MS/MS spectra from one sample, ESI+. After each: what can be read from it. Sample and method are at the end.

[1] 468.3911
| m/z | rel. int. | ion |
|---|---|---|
| 89.060 | 15 |  |
| 133.085 | 23 |  |
| 177.111 | 11 |  |
| 195.122 | 3 |  |
| 239.148 | 3 |  |
| 283.175 | 96 | C12H27O7+ |
| 451.363 | 27 | C24H51O7+ (loss of NH3) |
| 468.390 | 100 | precursor |
Interpretation: Likely formula C24H50O7 ([M+NH4]+, ion C24H54NO7+). Class: Organooxygen compounds. RT 99 s.
Candidates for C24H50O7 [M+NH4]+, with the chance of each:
Hexaethylene glycol monododecyl ether, CCCCCCCCCCCCOCCOCCOCCOCCOCCOCCO, p=45%
CCCCCCCCCCC(C)OCCOCCOCCOCCOCCOCCO (in silico), p=4%
CCCCCCCC(CCCC)OCCOCCOCCOCCOCCOCCO, p=3%
none of these, p=48%

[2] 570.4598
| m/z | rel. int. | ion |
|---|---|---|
| 89.060 | 10 | C4H9O2+ |
| 133.085 | 23 | C6H13O3+ |
| 177.111 | 13 | C8H17O4+ |
| 221.138 | 3 | C10H21O5+ |
| 265.164 | 2 |  |
| 283.175 | 3 | C12H27O7+ |
| 327.201 | 4 | C14H31O8+ |
| 371.228 | 71 | C16H35O9+ |
| 511.281 | 9 |  |
| 553.431 | 12 | C29H61O9+ (loss of NH3) |
| 570.458 | 100 | precursor |
Interpretation: Likely formula C29H60O9 ([M+NH4]+, ion C29H64NO9+). Class: Organooxygen compounds. RT 121 s.
Candidates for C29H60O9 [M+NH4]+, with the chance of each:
CCCCCCCCCCCC(C)OCCOCCOCCOCCOCCOCCOCCOCCO, p=23%
CCCCCCCCCCCCCOCCOCCOCCOCCOCCOCCOCCOCCO, p=6%
CCCCCCC(CCCCCC)OCCOCCOCCOCCOCCOCCOCCOCCO (in silico), p=3%
none of these, p=68%

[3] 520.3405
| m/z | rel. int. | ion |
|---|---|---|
| 60.083 | 2 |  |
| 86.097 | 6 | C5H12N+ |
| 104.107 | 24 | C5H14NO+ |
| 124.999 | 8 | C2H6O4P+ |
| 166.062 | 3 |  |
| 184.073 | 85 | C5H15NO4P+ |
| 258.109 | 5 | C8H21NO6P+ |
| 337.274 | 6 | C21H37O3+ |
| 443.257 | 3 |  |
| 502.331 | 52 | C26H49NO6P+ (loss of H2O) |
| 518.669 | 5 |  |
| 520.341 | 100 | precursor |
Interpretation: lysophosphatidylcholine; LPC 18:2; C26H50NO7P; [M+H]+. RT 81 s.

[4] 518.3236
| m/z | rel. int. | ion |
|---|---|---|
| 86.097 | 2 | C5H12N+ |
| 104.107 | 15 | C5H14NO+ |
| 146.981 | 10 | C2H5NaO4P+ |
| 313.274 | 15 | C19H37O3+ |
| 415.222 | 2 |  |
| 459.249 | 100 | C21H41NaO7P+ (loss of C3H9N) |
| 518.322 | 83 | precursor |
Interpretation: C24H50NO7P, seen as [M+Na]+: LPC 16:0. Belongs to lysophosphatidylcholine. RT 96 s.

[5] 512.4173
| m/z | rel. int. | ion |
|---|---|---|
| 89.060 | 9 | C4H9O2+ |
| 125.000 | 1 |  |
| 133.085 | 19 | C6H13O3+ |
| 177.111 | 9 | C8H17O4+ |
| 184.073 | 5 |  |
| 221.137 | 2 |  |
| 239.148 | 2 |  |
| 283.174 | 2 |  |
| 327.202 | 64 | C14H31O8+ |
| 495.389 | 13 | C26H55O8+ (loss of NH3) |
| 512.417 | 100 | precursor |
Interpretation: Likely formula C26H54O8 ([M+NH4]+, ion C26H58NO8+). Class: Organooxygen compounds. RT 96 s.
Candidates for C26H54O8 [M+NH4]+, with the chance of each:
Dodecylheptaglycol, CCCCCCCCCCCCOCCOCCOCCOCCOCCOCCOCCO, p=18%
CCCCCCCCCCC(C)OCCOCCOCCOCCOCCOCCOCCO (in silico), p=7%
CCCCCCCC(CCCC)OCCOCCOCCOCCOCCOCCOCCO, p=6%
none of these, p=69%

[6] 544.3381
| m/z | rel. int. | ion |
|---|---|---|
| 104.108 | 14 | C5H14NO+ |
| 146.981 | 7 | C2H5NaO4P+ |
| 339.290 | 10 | C21H39O3+ |
| 441.239 | 2 |  |
| 485.265 | 100 | C23H43NaO7P+ (loss of C3H9N) |
| 544.339 | 97 | precursor |
Interpretation: Lipid LPC 18:1 (C26H52NO7P, [M+Na]+); chains and positions are not fixed. Another ion of the same compound would help confirm this. RT 110 s.

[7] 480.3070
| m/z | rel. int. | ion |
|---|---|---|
| 265.252 | 3 | C18H33O+ |
| 308.295 | 8 | C20H38NO+ |
| 339.290 | 100 | C21H39O3+ |
| 462.296 | 16 |  |
| 478.767 | 2 |  |
| 480.309 | 76 | precursor |
Interpretation: [M+H]+ of LPE 18:1, C23H46NO7P; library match, given at the level the spectrum supports. Belongs to lysophosphatidylethanolamine. RT 107 s.

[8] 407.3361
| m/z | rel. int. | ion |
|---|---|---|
| 57.073 | 5 |  |
| 89.061 | 26 |  |
| 133.086 | 16 |  |
| 149.029 | 4 |  |
| 151.095 | 4 | C6H15O4+ |
| 155.009 | 5 |  |
| 177.113 | 25 |  |
| 235.069 | 2 |  |
| 239.149 | 100 | C10H23O6+ |
| 347.185 | 3 |  |
| 389.263 | 12 |  |
| 389.308 | 15 |  |
| 407.335 | 77 | precursor |
Interpretation: [M+H]+ of C22H46O6. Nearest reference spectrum Laureth-5, CCCCCCCCCCCCOCCOCCOCCOCCOCCO; the fit is partial, so an isomer is as likely. Branching and double-bond position are not determined by this spectrum. Belongs to Organic oxygen compounds > Organooxygen compounds. RT 104 s.

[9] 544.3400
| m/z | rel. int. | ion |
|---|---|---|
| 86.097 | 2 | C5H12N+ |
| 104.107 | 14 | C5H14NO+ |
| 124.999 | 4 | C2H6O4P+ |
| 166.062 | 1 |  |
| 184.073 | 56 | C5H15NO4P+ |
| 258.111 | 2 |  |
| 485.257 | 5 |  |
| 526.333 | 23 | C28H49NO6P+ (loss of H2O) |
| 542.596 | 2 |  |
| 544.342 | 100 | precursor |
Interpretation: lysophosphatidylcholine; LPC 20:4; C28H50NO7P; [M+H]+. Double-bond position and branching are not determined. RT 81 s.

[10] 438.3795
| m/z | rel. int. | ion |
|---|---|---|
| 89.060 | 16 |  |
| 133.086 | 28 |  |
| 151.096 | 3 |  |
| 177.112 | 8 |  |
| 195.122 | 3 |  |
| 239.149 | 100 | C10H23O6+ |
| 266.285 | 3 |  |
| 421.353 | 39 | C23H49O6+ (loss of NH3) |
| 438.380 | 52 | precursor |
Interpretation: Likely formula C23H48O6 ([M+NH4]+, ion C23H52NO6+). Class: Organooxygen compounds. RT 126 s.
Candidates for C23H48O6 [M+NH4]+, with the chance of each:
2-[2-[2-[2-(2-tridecoxyethoxy)ethoxy]ethoxy]ethoxy]ethanol, CCCCCCCCCCCCCOCCOCCOCCOCCOCCO, p=20%
CCCCCCCCCCCC(C)OCCOCCOCCOCCOCCO (in silico), p=8%
CC(C)CC(C)CCCC(C)CCOCCOCCOCCOCCOCCO, p=3%
none of these, p=69%

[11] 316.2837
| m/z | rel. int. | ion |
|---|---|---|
| 57.071 | 1 |  |
| 70.064 | 1 |  |
| 85.100 | 2 | C6H13+ |
| 87.044 | 9 | C4H7O2+ |
| 87.106 | 1 |  |
| 88.078 | 1 |  |
| 90.090 | 1 |  |
| 95.088 | 1 |  |
| 97.100 | 1 |  |
| 102.090 | 2 | C5H12NO+ |
| 131.081 | 1 |  |
| 221.222 | 1 |  |
| 230.248 | 2 | C14H32NO+ (loss of C4H6O2) |
| 231.208 | 1 |  |
| 243.190 | 1 |  |
| 249.219 | 2 | C17H29O+ (loss of CH9NO2) |
| 256.263 | 27 | C16H34NO+ (loss of C2H4O2) |
| 256.966 | 5 |  |
| 263.235 | 2 | C18H31O+ (loss of 2 H2O + NH3) |
| 267.233 | 4 | C17H31O2+ (loss of CH7NO) |
| 274.277 | 2 |  |
| 281.247 | 3 | C18H33O2+ (loss of H2O + NH3) |
| 285.245 | 3 |  |
| 298.266 | 1 |  |
| 299.220 | 1 |  |
| 299.263 | 5 |  |
| 316.285 | 100 | precursor |
Interpretation: Ion formula C18H38NO3+; adduct and structure open. RT 125 s.
Candidates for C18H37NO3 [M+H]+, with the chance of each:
2-[dodecyl(2-hydroxyethyl)amino]ethyl acetate, CCCCCCCCCCCCN(CCO)CCOC(C)=O, p=26%
none of these, p=74%

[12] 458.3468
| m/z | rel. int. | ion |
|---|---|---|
| 83.090 | 3 |  |
| 89.059 | 4 |  |
| 109.103 | 2 |  |
| 121.065 | 6 | C8H9O+ |
| 133.065 | 2 |  |
| 133.084 | 11 |  |
| 165.089 | 10 |  |
| 209.118 | 4 | C12H17O3+ |
| 227.131 | 2 |  |
| 247.206 | 8 | C17H27O+ |
| 271.155 | 2 |  |
| 291.232 | 5 |  |
| 315.182 | 47 | C16H27O6+ |
| 409.289 | 6 |  |
| 441.319 | 75 | C25H45O6+ (loss of NH3) |
| 441.367 | 3 |  |
| 458.348 | 100 | precursor |
Interpretation: Likely formula C25H44O6 ([M+NH4]+, ion C25H48NO6+). Class: Benzene and substituted derivatives. RT 93 s.
Candidates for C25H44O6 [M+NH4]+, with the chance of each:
CCCCCCC(C)(C)c1ccc(OCCOCCOCCOCCOCCO)cc1, p=50%
CCCCCCCCCc1ccc(OCCOCCOCCOCCOCCO)cc1, p=6%
CCC(C)CCC(CC)c1ccc(OCCOCCOCCOCCOCCO)cc1, p=4%
CCCCCC(C)(CC)c1ccc(OCCOCCOCCOCCOCCO)cc1, p=4%
none of these, p=36%

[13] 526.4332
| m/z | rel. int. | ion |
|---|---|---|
| 89.060 | 13 |  |
| 133.085 | 28 |  |
| 177.112 | 13 |  |
| 221.138 | 4 |  |
| 239.149 | 3 |  |
| 283.175 | 4 | C12H27O7+ |
| 327.202 | 84 | C14H31O8+ |
| 509.405 | 17 | C27H57O8+ (loss of NH3) |
| 526.433 | 100 | precursor |
Interpretation: Likely formula C27H56O8 ([M+NH4]+, ion C27H60NO8+). Class: Organooxygen compounds. RT 120 s.

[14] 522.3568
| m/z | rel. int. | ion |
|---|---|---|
| 86.098 | 4 | C5H12N+ |
| 104.108 | 20 | C5H14NO+ |
| 125.000 | 7 | C2H6O4P+ |
| 166.063 | 2 |  |
| 184.073 | 76 | C5H15NO4P+ |
| 258.110 | 3 |  |
| 339.290 | 6 | C21H39O3+ |
| 445.273 | 2 |  |
| 504.347 | 40 | C26H51NO6P+ (loss of H2O) |
| 520.678 | 4 |  |
| 522.357 | 100 | precursor |
Interpretation: LPC 18:1, C26H52NO7P, [M+H]+; lysophosphatidylcholine by its class-specific fragments. RT 107 s.

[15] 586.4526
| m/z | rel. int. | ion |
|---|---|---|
| 89.061 | 3 |  |
| 104.108 | 3 |  |
| 133.086 | 6 | C6H13O3+ |
| 148.115 | 1 |  |
| 177.112 | 4 | C8H17O4+ |
| 184.072 | 3 |  |
| 199.207 | 1 | C13H27O+ |
| 221.135 | 1 |  |
| 239.149 | 1 |  |
| 243.235 | 2 |  |
| 287.260 | 1 |  |
| 415.254 | 20 | C18H39O10+ |
| 423.199 | 5 |  |
| 504.308 | 5 |  |
| 504.328 | 1 |  |
| 527.227 | 2 |  |
| 527.252 | 1 |  |
| 569.430 | 16 | C29H61O10+ (loss of NH3) |
| 586.457 | 100 | precursor |
Interpretation: Likely formula C29H60O10 ([M+NH4]+, ion C29H64NO10+). Class: Organooxygen compounds. RT 82 s.
Candidates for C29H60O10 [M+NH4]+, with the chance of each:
CCCCCCCCCCCOCCOCCOCCOCCOCCOCCOCCOCCOCCO, p=24%
CCCCCCCCCC(C)OCCOCCOCCOCCOCCOCCOCCOCCOCCO (in silico), p=5%
none of these, p=71%

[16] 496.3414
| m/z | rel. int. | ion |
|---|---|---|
| 60.083 | 3 |  |
| 86.098 | 8 | C5H12N+ |
| 104.107 | 28 | C5H14NO+ |
| 125.000 | 14 | C2H6O4P+ |
| 166.062 | 5 | C5H13NO3P+ |
| 184.073 | 100 | C5H15NO4P+ |
| 258.110 | 7 |  |
| 313.274 | 17 | C19H37O3+ |
| 419.256 | 6 | C21H40O6P+ (loss of C3H11NO) |
| 478.330 | 69 | C24H49NO6P+ (loss of H2O) |
| 494.749 | 6 |  |
| 496.340 | 85 | precursor |
Interpretation: Lipid: LPC 16:0 (C24H50NO7P, [M+H]+). RT 96 s.

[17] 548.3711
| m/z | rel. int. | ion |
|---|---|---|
| 86.097 | 2 | C5H12N+ |
| 104.107 | 18 | C5H14NO+ |
| 119.085 | 17 | C9H11+ |
| 124.999 | 1 |  |
| 133.063 | 3 | C9H9O+ |
| 184.073 | 29 | C5H15NO4P+ |
| 263.127 | 5 | C15H19O4+ |
| 307.117 | 2 |  |
| 327.288 | 1 |  |
| 365.305 | 1 |  |
| 397.202 | 4 |  |
| 411.181 | 2 |  |
| 489.237 | 43 |  |
| 530.361 | 10 | C28H53NO6P+ (loss of H2O) |
| 531.275 | 40 |  |
| 546.552 | 1 |  |
| 548.367 | 100 | precursor |
Interpretation: [M+H]+ of LPC 20:2, C28H54NO7P (rule-based lipid annotation). RT 121 s.

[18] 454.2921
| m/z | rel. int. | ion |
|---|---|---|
| 216.065 | 2 |  |
| 282.280 | 5 | C18H36NO+ |
| 313.273 | 100 | C19H37O3+ |
| 393.243 | 3 |  |
| 436.283 | 20 | C21H43NO6P+ (loss of H2O) |
| 454.295 | 81 | precursor |
Interpretation: lysophosphatidylethanolamine; LPE 16:0; C21H44NO7P; [M+H]+. RT 98 s.

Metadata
Run type: pooled QC
Study: Metabolomics Workbench ST000686 - GNPS - Lipodomics and Gestational bisphenol A (BPA) exposure
